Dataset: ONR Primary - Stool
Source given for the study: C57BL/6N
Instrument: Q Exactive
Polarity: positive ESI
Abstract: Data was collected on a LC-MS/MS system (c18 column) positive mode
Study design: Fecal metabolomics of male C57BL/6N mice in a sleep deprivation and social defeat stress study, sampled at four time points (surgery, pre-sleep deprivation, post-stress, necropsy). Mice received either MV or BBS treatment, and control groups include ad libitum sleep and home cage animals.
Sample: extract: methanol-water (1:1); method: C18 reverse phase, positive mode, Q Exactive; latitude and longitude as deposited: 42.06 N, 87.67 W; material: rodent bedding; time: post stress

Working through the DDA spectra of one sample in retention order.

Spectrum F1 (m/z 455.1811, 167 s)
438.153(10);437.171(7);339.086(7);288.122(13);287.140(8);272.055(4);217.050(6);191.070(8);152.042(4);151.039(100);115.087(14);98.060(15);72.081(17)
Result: Composition C24H27N2O7+; not identified further. Confidence 0.98.

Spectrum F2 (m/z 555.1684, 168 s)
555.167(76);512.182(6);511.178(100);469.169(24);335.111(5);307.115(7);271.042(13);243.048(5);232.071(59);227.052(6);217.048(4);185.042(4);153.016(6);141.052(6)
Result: Ion C23H32NaO14+, likely [M+Na]+ of C23H32O14; structure open. Confidence 1.00.
Chance of each structure for C23H32O14 [M+Na]+: COc1cc(C=CCO)cc(OC)c1OC(CO)COC1OC(COC(=O)CC(=O)O)C(O)C(O)C1O (in silico): 0.19; other: 0.81

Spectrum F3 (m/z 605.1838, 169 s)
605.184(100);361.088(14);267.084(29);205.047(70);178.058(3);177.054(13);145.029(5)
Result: Ion C27H34NaO14+, likely [M+Na]+ of C27H34O14; structure open. Confidence 0.99.

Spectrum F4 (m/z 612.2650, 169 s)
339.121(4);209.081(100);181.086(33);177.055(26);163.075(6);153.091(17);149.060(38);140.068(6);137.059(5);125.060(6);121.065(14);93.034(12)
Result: Ion C29H42NO13+, likely [M+NH4]+ of C29H38O13; structure open. Confidence 0.98.

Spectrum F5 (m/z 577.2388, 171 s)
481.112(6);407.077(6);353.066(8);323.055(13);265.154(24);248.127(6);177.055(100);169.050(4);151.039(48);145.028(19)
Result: Ion C28H37N2O11+, likely [M+H]+ of C28H36N2O11; structure open. Confidence 0.96.

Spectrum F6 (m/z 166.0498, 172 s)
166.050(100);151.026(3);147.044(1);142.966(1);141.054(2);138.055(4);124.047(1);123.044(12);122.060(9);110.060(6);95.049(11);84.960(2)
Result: C8H7NO3, [M+H]+: Coixol or an isomer (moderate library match). COc1ccc2[nH]c(=O)oc2c1. Belongs to Organoheterocyclic compounds > Benzoxazoles.

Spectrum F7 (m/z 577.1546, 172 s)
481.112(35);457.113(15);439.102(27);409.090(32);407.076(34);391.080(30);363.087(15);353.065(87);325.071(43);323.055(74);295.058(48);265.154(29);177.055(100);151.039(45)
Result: Ion C27H29O14+, likely [M+H]+ of C27H28O14; structure open. Confidence 0.97.

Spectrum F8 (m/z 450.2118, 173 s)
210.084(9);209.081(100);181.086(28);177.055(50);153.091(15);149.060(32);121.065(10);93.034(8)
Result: Ion C23H32NO8+, likely [M+NH4]+ of C23H28O8; structure open. Confidence 0.97.

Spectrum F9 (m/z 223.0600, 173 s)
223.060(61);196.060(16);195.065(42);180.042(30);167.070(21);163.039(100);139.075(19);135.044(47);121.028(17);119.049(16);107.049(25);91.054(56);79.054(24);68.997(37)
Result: Composition C11H11O5+; not identified further. Confidence 1.00.

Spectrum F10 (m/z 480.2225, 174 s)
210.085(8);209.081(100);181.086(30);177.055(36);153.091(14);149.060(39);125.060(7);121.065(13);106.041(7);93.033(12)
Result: Ion C24H34NO9+, likely [M+NH4]+ of C24H30O9; structure open. Confidence 0.97.

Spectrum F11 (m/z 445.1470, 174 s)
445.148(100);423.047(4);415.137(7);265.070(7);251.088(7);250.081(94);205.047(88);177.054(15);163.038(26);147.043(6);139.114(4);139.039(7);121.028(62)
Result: Ion C21H26NaO9+, likely [M+Na]+ of C21H26O9; structure open. Confidence 0.96.

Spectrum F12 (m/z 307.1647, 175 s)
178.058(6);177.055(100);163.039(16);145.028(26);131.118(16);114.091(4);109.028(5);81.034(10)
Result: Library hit: N-(4-acetamidobutyl)-3-(4-hydroxy-3-methoxyphenyl)prop-2-enamide; C16H22N2O4; [M+H]+; c1(OC)cc(C=CC(=O)NCCCCNC(C)=O)ccc1O. No standard was run, so an isomer is possible. Belongs to Phenylpropanoids and polyketides > Cinnamic acids and derivatives.

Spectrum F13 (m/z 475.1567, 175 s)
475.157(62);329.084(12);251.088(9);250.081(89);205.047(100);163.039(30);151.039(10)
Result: Ion C22H28NaO10+, likely [M+Na]+ of C22H28O10; structure open. Confidence 0.91.

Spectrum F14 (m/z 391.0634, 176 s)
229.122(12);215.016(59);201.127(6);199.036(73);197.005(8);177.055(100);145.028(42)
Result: Ion C16H16NaO10+, likely [M+Na]+ of C16H16O10; structure open. Confidence 0.99.
Chance of each structure for C16H16O10 [M+Na]+: COc1cc(C=CC(=O)OC(=O)CC(O)(CC(=O)O)C(=O)O)ccc1O: 0.21; COc1cc(C=CC(=O)OC(C(=O)O)C(CC(=O)O)C(=O)O)ccc1O (in silico): 0.09; other: 0.70

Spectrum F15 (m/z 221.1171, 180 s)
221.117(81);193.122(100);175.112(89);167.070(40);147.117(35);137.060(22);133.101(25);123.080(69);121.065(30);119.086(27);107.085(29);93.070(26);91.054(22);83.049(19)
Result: Composition C13H17O3+; not identified further. Confidence 1.00.

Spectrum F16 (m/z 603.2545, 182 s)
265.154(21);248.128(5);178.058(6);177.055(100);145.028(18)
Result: Composition C30H39N2O11+; not identified further. Confidence 0.99.

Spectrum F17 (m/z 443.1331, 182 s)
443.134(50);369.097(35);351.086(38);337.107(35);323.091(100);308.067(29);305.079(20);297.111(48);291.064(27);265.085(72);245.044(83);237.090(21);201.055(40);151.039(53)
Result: Best ion formula, uncertain: C23H23O9+. Confidence 0.75.

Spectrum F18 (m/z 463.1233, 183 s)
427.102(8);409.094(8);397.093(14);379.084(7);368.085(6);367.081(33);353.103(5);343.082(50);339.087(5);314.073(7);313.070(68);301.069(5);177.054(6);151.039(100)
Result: Composition C22H23O11+; not identified further. Class: Flavonoids. Confidence 0.99.

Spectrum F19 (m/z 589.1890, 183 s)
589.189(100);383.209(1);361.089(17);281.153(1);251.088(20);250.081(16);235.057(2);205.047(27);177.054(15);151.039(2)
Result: Ion C27H34NaO13+, likely [M+Na]+ of C27H34O13; structure open. Confidence 0.99.
Chance of each structure for C27H34O13 [M+Na]+: COc1cc(C=CC(=O)OCC2OC(Oc3c(OC)cc(CC(O)CO)cc3OC)C(O)C(O)C2O)ccc1O (in silico): 0.14; other: 0.86

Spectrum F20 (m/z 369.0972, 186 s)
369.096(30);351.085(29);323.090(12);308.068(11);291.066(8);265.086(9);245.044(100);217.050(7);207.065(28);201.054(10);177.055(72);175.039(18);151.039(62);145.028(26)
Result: Composition C20H17O7+; not identified further. Confidence 1.00.

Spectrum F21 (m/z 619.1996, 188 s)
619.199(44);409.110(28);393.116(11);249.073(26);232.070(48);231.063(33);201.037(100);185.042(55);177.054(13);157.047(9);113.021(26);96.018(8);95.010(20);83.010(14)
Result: Ion C28H36NaO14+, likely [M+Na]+ of C28H36O14; structure open. Confidence 0.97.

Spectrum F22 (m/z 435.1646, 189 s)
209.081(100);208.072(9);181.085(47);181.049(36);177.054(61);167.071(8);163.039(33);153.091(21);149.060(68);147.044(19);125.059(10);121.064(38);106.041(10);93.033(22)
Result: Ion C22H27O9+, likely [M+H]+ of C22H26O9; structure open. Confidence 0.79.

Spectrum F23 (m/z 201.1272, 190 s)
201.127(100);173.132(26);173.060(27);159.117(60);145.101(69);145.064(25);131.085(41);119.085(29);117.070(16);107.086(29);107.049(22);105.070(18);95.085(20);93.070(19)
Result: Composition C14H17O+; not identified further. Confidence 1.00.

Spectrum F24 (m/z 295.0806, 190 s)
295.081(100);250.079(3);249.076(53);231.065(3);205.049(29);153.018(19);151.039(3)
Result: Ion C14H15O7+, likely [M+H]+ of C14H14O7; structure open. Class: Benzopyrans. Confidence 0.99.
Chance of each structure for C14H14O7 [M+H]+: O=C(O)C(O)CCCc1cc(=O)c2c(O)cc(O)cc2o1 (in silico): 0.15; other: 0.85

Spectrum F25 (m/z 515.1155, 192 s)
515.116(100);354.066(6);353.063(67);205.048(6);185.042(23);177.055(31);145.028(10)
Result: Ion C23H24NaO12+, likely [M+Na]+ of C23H24O12; structure open. Confidence 0.95.

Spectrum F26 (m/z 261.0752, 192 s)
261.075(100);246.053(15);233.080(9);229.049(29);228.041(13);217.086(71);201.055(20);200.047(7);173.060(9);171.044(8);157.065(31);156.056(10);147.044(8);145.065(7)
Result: Ion C14H13O5+, likely [M+H]+ of C14H12O5; structure open. Confidence 0.96.
Chance of each structure for C14H12O5 [M+H]+: COc1cc2cc3c(cc2c(OC)c1O)COC3=O: 0.14; other: 0.86

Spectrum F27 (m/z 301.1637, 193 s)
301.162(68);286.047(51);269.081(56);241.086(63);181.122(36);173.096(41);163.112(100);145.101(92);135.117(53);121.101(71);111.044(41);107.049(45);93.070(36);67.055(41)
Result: Composition C15H25O6+; not identified further. Confidence 0.96.

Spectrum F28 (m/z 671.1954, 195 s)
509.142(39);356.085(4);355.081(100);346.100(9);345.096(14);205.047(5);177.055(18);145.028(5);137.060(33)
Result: Composition C33H35O15+; not identified further. Confidence 1.00.

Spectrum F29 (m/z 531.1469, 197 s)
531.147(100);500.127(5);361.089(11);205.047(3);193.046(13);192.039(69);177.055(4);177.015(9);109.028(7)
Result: Ion C24H28NaO12+, likely [M+Na]+ of C24H28O12; structure open. Confidence 0.98.
Chance of each structure for C24H28O12 [M+Na]+: COc1cc(C=CC(=O)OCC2OC(Oc3c(OC)cc(O)cc3OC)C(O)C(O)C2O)ccc1O (in silico): 0.16; other: 0.84

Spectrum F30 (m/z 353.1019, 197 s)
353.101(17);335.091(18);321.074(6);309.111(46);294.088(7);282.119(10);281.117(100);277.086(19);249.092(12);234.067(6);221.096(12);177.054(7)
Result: Composition C20H17O6+; not identified further. Confidence 0.97.
